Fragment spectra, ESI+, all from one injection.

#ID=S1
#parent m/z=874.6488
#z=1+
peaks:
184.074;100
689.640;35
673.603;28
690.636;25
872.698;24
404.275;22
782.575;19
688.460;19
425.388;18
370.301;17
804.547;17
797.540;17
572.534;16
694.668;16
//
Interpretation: Peaks explained: 694.668 C44H88NO4+, 690.636 C44H84NO4+. [M+H]+ of PS 42:1, C48H92NO10P (rule-based lipid annotation). Only the total of carbons and double bonds is known. Eluted at 516 s.

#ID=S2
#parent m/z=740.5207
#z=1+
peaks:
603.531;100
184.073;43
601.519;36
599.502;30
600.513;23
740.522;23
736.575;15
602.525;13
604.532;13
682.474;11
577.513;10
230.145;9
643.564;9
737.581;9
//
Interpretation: Assigned ions: 682.474 C38H69NO7P+, 603.531 C39H71O4+, 601.519 C39H69O4+, 599.502 C39H67O4+. The ion is C41H75NO8P+. Eluted at 530 s.

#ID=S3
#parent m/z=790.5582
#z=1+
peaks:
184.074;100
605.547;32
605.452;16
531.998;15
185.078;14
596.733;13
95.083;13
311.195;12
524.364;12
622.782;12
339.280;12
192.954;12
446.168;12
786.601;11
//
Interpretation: Fragment formulas: 605.547 C39H73O4+, 605.452 C33H66O7P+, 311.195 C14H32O5P+. phosphatidylserine; PS 36:1; C42H80NO10P; [M+H]+. Only the total of carbons and double bonds is known. Eluted at 381 s.

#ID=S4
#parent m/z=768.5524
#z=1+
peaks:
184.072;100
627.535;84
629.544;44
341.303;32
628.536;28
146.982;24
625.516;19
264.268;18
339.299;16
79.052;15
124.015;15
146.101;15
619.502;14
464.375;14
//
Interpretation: Fragment formulas: 627.535 C41H71O4+, 341.303 C21H41O3+, 264.268 C18H34N+. The ion is C43H79NO8P+. Eluted at 492 s.

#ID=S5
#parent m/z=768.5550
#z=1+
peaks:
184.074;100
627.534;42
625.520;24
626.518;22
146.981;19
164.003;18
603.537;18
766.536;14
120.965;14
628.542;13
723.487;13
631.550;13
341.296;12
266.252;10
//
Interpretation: Fragments: 627.534 C41H71O4+, 625.520 C41H69O4+, 603.537 C39H71O4+. The ion is C43H79NO8P+. Likely class: Glycerophospholipids. Eluted at 524 s.

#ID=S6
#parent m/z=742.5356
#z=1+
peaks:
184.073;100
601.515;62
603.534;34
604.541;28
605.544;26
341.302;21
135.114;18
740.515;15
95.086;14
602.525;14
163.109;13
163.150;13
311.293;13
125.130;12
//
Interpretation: Assigned ions: 603.534 C39H71O4+, 602.525 C35H73NO4P+, 601.515 C39H69O4+, 341.302 C21H41O3+, 311.293 C20H39O2+, 95.086 C7H11+. The ion is C41H77NO8P+. Eluted at 471 s.

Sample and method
MS platform: maXis
Run type: blank
Study: 3D WinCF Tubes
Tags: cystic fibrosis
